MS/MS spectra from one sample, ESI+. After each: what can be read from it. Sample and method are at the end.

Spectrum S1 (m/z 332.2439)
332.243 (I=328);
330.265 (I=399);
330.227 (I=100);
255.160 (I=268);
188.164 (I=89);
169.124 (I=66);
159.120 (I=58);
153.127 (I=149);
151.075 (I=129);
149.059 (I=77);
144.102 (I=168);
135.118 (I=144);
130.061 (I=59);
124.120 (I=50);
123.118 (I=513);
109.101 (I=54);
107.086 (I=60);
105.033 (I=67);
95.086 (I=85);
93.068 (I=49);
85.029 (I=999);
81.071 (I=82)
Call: acylcarnitine; CAR 10:0;O; C17H33NO5; [M+H]+. Retention 208 s.
Peak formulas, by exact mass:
  332.243: C17H34NO5+ (precursor)
  255.160: C14H23O4+ (C3H11NO lost)
  169.124: C10H17O2+
  153.127: C10H17O+
  151.075: C9H11O2+
  144.102: C7H14NO2+
  135.118: C10H15+
  123.118: C9H15+
  107.086: C8H11+
  95.086: C7H11+
  85.029: C4H5O2+
  81.071: C6H9+

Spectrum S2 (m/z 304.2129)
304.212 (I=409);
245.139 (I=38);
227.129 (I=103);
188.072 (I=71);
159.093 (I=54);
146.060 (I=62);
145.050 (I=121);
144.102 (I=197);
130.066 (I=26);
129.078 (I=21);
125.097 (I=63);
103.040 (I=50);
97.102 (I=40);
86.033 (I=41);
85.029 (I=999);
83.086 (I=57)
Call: [M+H]+ of CAR 8:0;O, C15H29NO5 (rule-based lipid annotation). Retention 195 s.
Peak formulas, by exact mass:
  304.212: C15H30NO5+ (precursor)
  227.129: C12H19O4+ (C3H11NO lost)
  146.060: C9H8NO+
  145.050: C6H9O4+
  144.102: C7H14NO2+
  125.097: C8H13O+
  103.040: C4H7O3+
  97.102: C7H13+
  85.029: C4H5O2+
  83.086: C6H11+

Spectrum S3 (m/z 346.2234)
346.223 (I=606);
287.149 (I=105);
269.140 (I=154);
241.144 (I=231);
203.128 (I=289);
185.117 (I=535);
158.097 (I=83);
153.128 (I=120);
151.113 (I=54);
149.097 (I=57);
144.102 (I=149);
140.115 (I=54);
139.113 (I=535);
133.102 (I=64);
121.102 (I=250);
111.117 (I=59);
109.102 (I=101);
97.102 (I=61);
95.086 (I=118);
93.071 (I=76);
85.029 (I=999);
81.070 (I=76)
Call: [M+H]+ of CAR 10:1;O2, C17H31NO6 (rule-based lipid annotation). Retention 208 s.
Peak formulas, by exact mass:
  346.223: C17H32NO6+ (precursor)
  269.140: C14H21O5+ (C3H11NO lost)
  241.144: C13H21O4+
  203.128: C10H19O4+
  185.117: C10H17O3+
  158.097: C11H12N+
  153.128: C10H17O+
  151.113: C10H15O+
  149.097: C10H13O+
  144.102: C7H14NO2+
  139.113: C9H15O+
  133.102: C10H13+
  121.102: C9H13+
  111.117: C8H15+
  109.102: C8H13+
  97.102: C7H13+
  95.086: C7H11+
  93.071: C7H9+
  85.029: C4H5O2+
  81.070: C6H9+

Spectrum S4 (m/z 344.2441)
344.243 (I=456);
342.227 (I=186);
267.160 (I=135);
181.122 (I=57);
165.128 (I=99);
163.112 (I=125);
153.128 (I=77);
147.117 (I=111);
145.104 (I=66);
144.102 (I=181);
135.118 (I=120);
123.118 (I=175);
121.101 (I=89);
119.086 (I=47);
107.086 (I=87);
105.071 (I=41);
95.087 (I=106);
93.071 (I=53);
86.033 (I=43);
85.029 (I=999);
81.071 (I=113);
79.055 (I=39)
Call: Fragments are those of a acylcarnitine. Mass fits CAR 11:1;O, C18H33NO5, as [M+H]+. Retention 211 s.
Peak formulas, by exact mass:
  344.243: C18H34NO5+ (precursor)
  267.160: C15H23O4+ (C3H11NO lost)
  181.122: C11H17O2+
  165.128: C11H17O+
  163.112: C11H15O+
  153.128: C10H17O+
  147.117: C11H15+
  144.102: C7H14NO2+
  135.118: C10H15+
  123.118: C9H15+
  121.101: C9H13+
  119.086: C9H11+
  107.086: C8H11+
  105.071: C8H9+
  95.087: C7H11+
  93.071: C7H9+
  85.029: C4H5O2+
  81.071: C6H9+

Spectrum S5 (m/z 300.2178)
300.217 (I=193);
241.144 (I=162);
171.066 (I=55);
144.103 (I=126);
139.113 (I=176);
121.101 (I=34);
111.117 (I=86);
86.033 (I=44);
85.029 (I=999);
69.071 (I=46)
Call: acylcarnitine; CAR 9:1; C16H29NO4; [M+H]+. Retention 241 s.
Peak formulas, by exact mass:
  300.217: C16H30NO4+ (precursor)
  241.144: C13H21O4+ (C3H9N lost)
  171.066: C8H11O4+
  144.103: C7H14NO2+
  139.113: C9H15O+
  111.117: C8H15+
  85.029: C4H5O2+
  69.071: C5H9+

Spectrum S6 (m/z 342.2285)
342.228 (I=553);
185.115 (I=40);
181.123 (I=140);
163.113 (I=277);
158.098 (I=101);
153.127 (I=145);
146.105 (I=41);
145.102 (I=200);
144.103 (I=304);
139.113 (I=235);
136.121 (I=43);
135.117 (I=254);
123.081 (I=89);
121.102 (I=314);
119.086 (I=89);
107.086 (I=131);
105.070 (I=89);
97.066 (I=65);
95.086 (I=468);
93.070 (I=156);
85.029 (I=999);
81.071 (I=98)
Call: acylcarnitine; CAR 11:2;O; C18H31NO5; [M+H]+. Retention 209 s.
Peak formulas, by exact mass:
  342.228: C18H32NO5+ (precursor)
  181.123: C11H17O2+
  163.113: C11H15O+
  158.098: C11H12N+
  153.127: C10H17O+
  145.102: C11H13+
  144.103: C7H14NO2+
  139.113: C9H15O+
  135.117: C10H15+
  123.081: C8H11O+
  121.102: C9H13+
  119.086: C9H11+
  107.086: C8H11+
  105.070: C8H9+
  97.066: C6H9O+
  95.086: C7H11+
  93.070: C7H9+
  85.029: C4H5O2+
  81.071: C6H9+

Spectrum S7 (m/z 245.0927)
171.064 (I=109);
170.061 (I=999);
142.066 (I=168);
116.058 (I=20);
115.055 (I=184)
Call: Ion C13H13N2O3+, likely [M+H]+ of C13H12N2O3; structure open. Retention 205 s.
Peak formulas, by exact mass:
  170.061: C11H8NO+ (C2H5NO2 lost)
  142.066: C10H8N+
  115.055: C9H7+
Structure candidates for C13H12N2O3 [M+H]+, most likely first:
  30% Indolyl-3-acryloylglycine, O=C(O)CNC(=O)C=Cc1c[nH]c2ccccc12
  18% 2-[3-(1H-indol-2-yl)prop-2-enoylamino]acetic acid, O=C(O)CNC(=O)C=Cc1cc2ccccc2[nH]1
  52% something else

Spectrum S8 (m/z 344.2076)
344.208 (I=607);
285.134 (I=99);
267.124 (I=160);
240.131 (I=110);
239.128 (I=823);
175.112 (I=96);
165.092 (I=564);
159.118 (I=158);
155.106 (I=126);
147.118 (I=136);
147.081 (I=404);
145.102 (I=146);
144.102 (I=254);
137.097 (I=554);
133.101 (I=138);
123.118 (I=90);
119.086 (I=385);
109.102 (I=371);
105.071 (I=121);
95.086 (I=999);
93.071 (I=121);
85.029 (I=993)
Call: Lipid: CAR 10:2;O2 (C17H29NO6, [M+H]+). Retention 198 s.
Peak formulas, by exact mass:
  344.208: C17H30NO6+ (precursor)
  285.134: C14H21O6+ (C3H9N lost)
  267.124: C14H19O5+ (C3H11NO lost)
  239.128: C13H19O4+
  175.112: C12H15O+
  165.092: C10H13O2+
  159.118: C12H15+
  147.118: C11H15+
  147.081: C10H11O+
  145.102: C11H13+
  144.102: C7H14NO2+
  137.097: C9H13O+
  123.118: C9H15+
  119.086: C9H11+
  109.102: C8H13+
  105.071: C8H9+
  95.086: C7H11+
  93.071: C7H9+
  85.029: C4H5O2+

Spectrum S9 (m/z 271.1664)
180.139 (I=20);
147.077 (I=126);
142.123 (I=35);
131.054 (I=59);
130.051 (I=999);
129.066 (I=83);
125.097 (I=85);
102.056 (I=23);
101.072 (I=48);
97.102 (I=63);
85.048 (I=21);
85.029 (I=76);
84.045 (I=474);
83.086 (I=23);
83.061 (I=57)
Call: Ion C13H23N2O4+, likely [M+H]+ of C13H22N2O4; structure open. Likely class: Carboxylic acids and derivatives. Retention 212 s.
Peak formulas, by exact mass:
  147.077: C5H11N2O3+
  130.051: C5H8NO3+
  129.066: C5H9N2O2+
  125.097: C8H13O+
  101.072: C4H9N2O+
  97.102: C7H13+
  85.029: C4H5O2+
  84.045: C4H6NO+
  83.061: C4H7N2+

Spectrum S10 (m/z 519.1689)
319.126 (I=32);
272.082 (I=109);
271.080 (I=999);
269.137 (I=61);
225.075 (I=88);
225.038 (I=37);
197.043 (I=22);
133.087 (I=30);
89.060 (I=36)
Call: Unknown. Retention 186 s.

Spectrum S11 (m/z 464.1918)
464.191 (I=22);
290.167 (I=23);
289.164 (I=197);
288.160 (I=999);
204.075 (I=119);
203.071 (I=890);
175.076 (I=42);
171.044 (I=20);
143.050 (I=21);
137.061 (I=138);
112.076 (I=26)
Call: Ion C23H30NO9+, likely [M+H]+ of C23H29NO9; structure open. Likely class: Organooxygen compounds. Retention 242 s.
Peak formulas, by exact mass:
  464.191: C23H30NO9+ (precursor)
  288.160: C17H22NO3+
  203.071: C12H11O3+
  175.076: C11H11O2+
  137.061: C8H9O2+
Structure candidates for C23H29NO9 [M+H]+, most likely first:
  21% COc1cc(C=CC=CC(=O)N2CCCCC2)ccc1OC1OC(C(=O)O)C(O)C(O)C1O (in silico)
  3% COc1ccc(C=CC=CC(=O)N2CCCCC2)cc1OC1OC(C(=O)O)C(O)C(O)C1O (in silico)
  76% something else

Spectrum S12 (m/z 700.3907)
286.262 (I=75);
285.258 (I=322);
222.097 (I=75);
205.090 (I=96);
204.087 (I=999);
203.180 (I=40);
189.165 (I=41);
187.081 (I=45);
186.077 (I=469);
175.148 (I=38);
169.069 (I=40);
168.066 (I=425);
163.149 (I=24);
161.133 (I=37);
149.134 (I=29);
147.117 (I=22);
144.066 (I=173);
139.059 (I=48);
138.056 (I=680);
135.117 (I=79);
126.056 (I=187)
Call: The ion is C35H58NO13+. Likely class: Steroids and steroid derivatives. Retention 260 s.
Peak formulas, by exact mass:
  285.258: C21H33+
  222.097: C8H16NO6+
  204.087: C8H14NO5+
  189.165: C14H21+
  186.077: C8H12NO4+
  168.066: C8H10NO3+
  144.066: C6H10NO3+
  138.056: C7H8NO2+
  135.117: C10H15+
  126.056: C6H8NO2+

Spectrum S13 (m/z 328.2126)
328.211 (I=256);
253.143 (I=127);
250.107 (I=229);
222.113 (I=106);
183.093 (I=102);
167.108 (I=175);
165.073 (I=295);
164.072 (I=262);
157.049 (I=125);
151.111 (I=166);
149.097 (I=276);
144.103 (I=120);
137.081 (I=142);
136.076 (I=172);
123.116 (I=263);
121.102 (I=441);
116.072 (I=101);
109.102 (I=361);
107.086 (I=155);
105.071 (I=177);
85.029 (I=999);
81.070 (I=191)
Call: [M+H]+ of CAR 10:2;O, C17H29NO5 (rule-based lipid annotation). Only the carbons, unsaturation and extra oxygens of the chain are known. Retention 192 s.
Peak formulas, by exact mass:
  328.211: C17H30NO5+ (precursor)
  167.108: C10H15O2+
  164.072: C9H10NO2+
  149.097: C10H13O+
  144.103: C7H14NO2+
  137.081: C5H13O4+
  136.076: C8H10NO+
  123.116: C9H15+
  121.102: C9H13+
  109.102: C8H13+
  107.086: C8H11+
  105.071: C8H9+
  85.029: C4H5O2+
  81.070: C6H9+

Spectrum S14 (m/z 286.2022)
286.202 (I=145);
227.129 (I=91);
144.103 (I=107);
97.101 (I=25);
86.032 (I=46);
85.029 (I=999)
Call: The ion is C15H28NO4+. Likely class: Fatty Acyls. Retention 223 s.
Peak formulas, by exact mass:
  286.202: C15H28NO4+ (precursor)
  227.129: C12H19O4+ (C3H9N lost)
  144.103: C7H14NO2+
  85.029: C4H5O2+

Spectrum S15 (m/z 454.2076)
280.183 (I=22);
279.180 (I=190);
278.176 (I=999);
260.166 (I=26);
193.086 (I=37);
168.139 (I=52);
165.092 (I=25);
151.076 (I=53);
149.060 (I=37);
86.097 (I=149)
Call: Ion C22H32NO9+, likely [M+H]+ of C22H31NO9; structure open. Likely class: Organooxygen compounds. Retention 235 s.
Peak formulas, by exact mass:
  278.176: C16H24NO3+
  168.139: C10H18NO+
  151.076: C9H11O2+
  86.097: C5H12N+
Structure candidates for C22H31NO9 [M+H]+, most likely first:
  12% O=C(O)C1OC(Oc2cc(CCCCC(=O)N3CCCCC3)ccc2O)C(O)C(O)C1O (in silico)
  10% O=C(O)C1OC(Oc2ccc(CCCCC(=O)N3CCCCC3)cc2O)C(O)C(O)C1O (in silico)
  78% something else

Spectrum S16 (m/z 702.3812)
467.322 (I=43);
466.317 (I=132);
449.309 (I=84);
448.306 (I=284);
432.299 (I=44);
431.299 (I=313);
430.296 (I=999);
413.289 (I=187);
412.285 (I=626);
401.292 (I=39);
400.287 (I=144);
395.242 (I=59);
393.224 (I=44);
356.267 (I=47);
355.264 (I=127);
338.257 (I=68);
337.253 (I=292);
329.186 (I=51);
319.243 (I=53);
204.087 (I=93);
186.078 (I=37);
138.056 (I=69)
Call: Unassigned. Retention 262 s.

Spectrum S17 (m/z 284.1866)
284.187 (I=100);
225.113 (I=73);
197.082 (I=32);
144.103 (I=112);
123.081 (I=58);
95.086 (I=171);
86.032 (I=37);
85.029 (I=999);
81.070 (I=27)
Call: Fragments are those of a acylcarnitine. Mass fits CAR 8:2, C15H25NO4, as [M+H]+. Retention 196 s.
Peak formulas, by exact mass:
  284.187: C15H26NO4+ (precursor)
  225.113: C12H17O4+ (C3H9N lost)
  144.103: C7H14NO2+
  123.081: C8H11O+
  95.086: C7H11+
  85.029: C4H5O2+

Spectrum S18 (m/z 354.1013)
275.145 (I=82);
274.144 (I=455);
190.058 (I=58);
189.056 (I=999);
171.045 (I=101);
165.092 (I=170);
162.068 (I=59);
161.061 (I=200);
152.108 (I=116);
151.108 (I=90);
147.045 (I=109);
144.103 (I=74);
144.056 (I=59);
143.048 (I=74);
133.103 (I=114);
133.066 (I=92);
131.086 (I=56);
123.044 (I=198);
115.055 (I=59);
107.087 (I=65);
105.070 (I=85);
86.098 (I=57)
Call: Ion C16H20NO6S+, likely [M+H]+ of C16H19NO6S; structure open. Retention 245 s.
Peak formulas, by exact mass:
  274.144: C16H20NO3+ (SO3 lost)
  189.056: C11H9O3+
  171.045: C11H7O2+
  165.092: C10H13O2+
  161.061: C10H9O2+
  152.108: C9H14NO+
  147.045: C9H7O2+
  144.103: C7H14NO2+
  133.103: C10H13+
  133.066: C9H9O+
  131.086: C10H11+
  123.044: C7H7O2+
  115.055: C9H7+
  107.087: C8H11+
  105.070: C8H9+
Structure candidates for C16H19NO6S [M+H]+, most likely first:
  8% O=C(C=CC=Cc1ccc(O)c(OS(=O)(=O)O)c1)N1CCCCC1 (in silico)
  7% O=C(C=CC=Cc1ccc(OS(=O)(=O)O)c(O)c1)N1CCCCC1 (in silico)
  85% something else

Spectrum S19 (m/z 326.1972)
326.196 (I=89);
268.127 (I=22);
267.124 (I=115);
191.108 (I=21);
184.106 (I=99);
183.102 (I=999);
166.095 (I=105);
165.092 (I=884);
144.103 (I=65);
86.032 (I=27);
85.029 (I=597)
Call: acylcarnitine; CAR 10:3;O; C17H27NO5; [M+H]+. The places of the oxygens and of any double bond are not determined. Retention 257 s.
Peak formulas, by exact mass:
  326.196: C17H28NO5+ (precursor)
  267.124: C14H19O5+ (C3H9N lost)
  183.102: C10H15O3+
  165.092: C10H13O2+
  144.103: C7H14NO2+
  85.029: C4H5O2+

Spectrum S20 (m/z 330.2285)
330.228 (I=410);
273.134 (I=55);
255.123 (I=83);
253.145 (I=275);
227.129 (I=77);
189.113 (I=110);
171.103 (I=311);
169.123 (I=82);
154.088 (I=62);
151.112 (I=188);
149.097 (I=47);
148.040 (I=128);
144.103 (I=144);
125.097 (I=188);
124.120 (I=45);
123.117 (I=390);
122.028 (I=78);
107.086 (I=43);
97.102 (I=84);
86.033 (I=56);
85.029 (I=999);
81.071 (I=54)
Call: Level 3: CAR 10:1;O | C17H31NO5 | [M+H]+. Retention 185 s.
Peak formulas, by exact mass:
  330.228: C17H32NO5+ (precursor)
  253.145: C14H21O4+ (C3H11NO lost)
  227.129: C12H19O4+
  189.113: C9H17O4+
  171.103: C9H15O3+
  169.123: C10H17O2+
  154.088: C8H12NO2+
  151.112: C10H15O+
  149.097: C10H13O+
  148.040: C8H6NO2+
  144.103: C7H14NO2+
  125.097: C8H13O+
  123.117: C9H15+
  107.086: C8H11+
  97.102: C7H13+
  85.029: C4H5O2+
  81.071: C6H9+

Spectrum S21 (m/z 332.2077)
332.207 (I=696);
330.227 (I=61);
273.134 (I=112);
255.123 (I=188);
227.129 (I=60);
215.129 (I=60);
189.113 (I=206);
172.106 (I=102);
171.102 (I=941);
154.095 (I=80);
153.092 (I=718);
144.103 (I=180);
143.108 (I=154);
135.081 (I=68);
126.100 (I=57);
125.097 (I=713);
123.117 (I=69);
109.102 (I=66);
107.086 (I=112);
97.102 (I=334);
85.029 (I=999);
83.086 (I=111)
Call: Fragments are those of a acylcarnitine. Mass fits CAR 9:1;O2, C16H29NO6, as [M+H]+. The places of the oxygens and of any double bond are not determined. Retention 182 s.
Peak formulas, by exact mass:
  332.207: C16H30NO6+ (precursor)
  273.134: C13H21O6+ (C3H9N lost)
  255.123: C13H19O5+ (C3H11NO lost)
  227.129: C12H19O4+
  215.129: C11H19O4+
  189.113: C9H17O4+
  171.102: C9H15O3+
  153.092: C9H13O2+
  144.103: C7H14NO2+
  143.108: C8H15O2+
  135.081: C9H11O+
  125.097: C8H13O+
  123.117: C9H15+
  109.102: C8H13+
  107.086: C8H11+
  97.102: C7H13+
  85.029: C4H5O2+
  83.086: C6H11+

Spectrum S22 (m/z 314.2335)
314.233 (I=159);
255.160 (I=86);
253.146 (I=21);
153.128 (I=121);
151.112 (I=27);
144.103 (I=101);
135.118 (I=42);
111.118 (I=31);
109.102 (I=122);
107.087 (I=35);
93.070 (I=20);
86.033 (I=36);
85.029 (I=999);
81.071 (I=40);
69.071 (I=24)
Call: acylcarnitine; CAR 10:1; C17H31NO4; [M+H]+. Double-bond position and branching are not determined. Retention 265 s.
Peak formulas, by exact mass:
  314.233: C17H32NO4+ (precursor)
  255.160: C14H23O4+ (C3H9N lost)
  153.128: C10H17O+
  144.103: C7H14NO2+
  135.118: C10H15+
  109.102: C8H13+
  85.029: C4H5O2+

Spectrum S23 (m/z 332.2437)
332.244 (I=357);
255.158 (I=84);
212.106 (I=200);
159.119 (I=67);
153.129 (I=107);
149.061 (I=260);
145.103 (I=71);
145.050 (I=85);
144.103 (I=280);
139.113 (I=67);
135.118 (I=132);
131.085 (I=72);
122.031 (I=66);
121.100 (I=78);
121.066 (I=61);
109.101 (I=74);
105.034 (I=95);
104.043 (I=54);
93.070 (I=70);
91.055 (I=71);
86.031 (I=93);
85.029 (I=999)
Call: Lipid: CAR 10:0;O (C17H33NO5, [M+H]+). Retention 252 s.
Peak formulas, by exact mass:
  332.244: C17H34NO5+ (precursor)
  153.129: C10H17O+
  149.061: C9H9O2+
  145.103: C11H13+
  145.050: C6H9O4+
  144.103: C7H14NO2+
  139.113: C9H15O+
  135.118: C10H15+
  121.066: C8H9O+
  109.101: C8H13+
  105.034: C7H5O+
  93.070: C7H9+
  91.055: C7H7+
  85.029: C4H5O2+

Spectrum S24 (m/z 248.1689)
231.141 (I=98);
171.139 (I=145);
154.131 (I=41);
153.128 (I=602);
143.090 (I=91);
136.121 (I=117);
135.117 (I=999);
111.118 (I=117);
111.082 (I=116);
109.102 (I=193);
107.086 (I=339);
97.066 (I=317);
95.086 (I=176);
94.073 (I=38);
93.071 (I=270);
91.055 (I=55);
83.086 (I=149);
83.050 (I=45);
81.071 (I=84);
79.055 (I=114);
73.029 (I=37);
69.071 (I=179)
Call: The ion is C12H26NO2S+. This ion alone may not settle the call. Retention 263 s.
Peak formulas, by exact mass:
  231.141: C12H23O2S+ (NH3 lost)
  171.139: C10H19O2+ (C2H7NS lost)
  153.128: C10H17O+ (C2H9NOS lost)
  143.090: C8H15S+
  135.117: C10H15+
  111.118: C8H15+
  111.082: C7H11O+
  109.102: C8H13+
  107.086: C8H11+
  97.066: C6H9O+
  95.086: C7H11+
  93.071: C7H9+
  91.055: C7H7+
  83.086: C6H11+
  83.050: C5H7O+
  81.071: C6H9+
  79.055: C6H7+
  69.071: C5H9+

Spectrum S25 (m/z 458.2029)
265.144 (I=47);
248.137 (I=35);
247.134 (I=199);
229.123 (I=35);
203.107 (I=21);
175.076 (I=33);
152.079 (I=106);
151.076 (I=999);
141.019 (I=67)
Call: Ion C21H32NO10+, likely [M+NH4]+ of C21H28O10; structure open. Likely class: Organooxygen compounds. Retention 226 s.
Peak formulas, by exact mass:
  265.144: C15H21O4+
  247.134: C15H19O3+
  151.076: C9H11O2+
  141.019: C6H5O4+
Structure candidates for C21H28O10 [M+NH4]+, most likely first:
  45% gamma-CEHC glucuronide, Cc1c(OC2OC(C(=O)O)C(O)C(O)C2O)cc2c(c1C)OC(C)(CCC(=O)O)CC2
  55% something else

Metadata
Species: Homo sapiens
Mass spectrometer: maXis
This injection: treatment: before probiotic supplement; method: C18 RP-UHPLC, positive, Bruker maXis Impact; clinical group: pregnant; material: urine
Dataset: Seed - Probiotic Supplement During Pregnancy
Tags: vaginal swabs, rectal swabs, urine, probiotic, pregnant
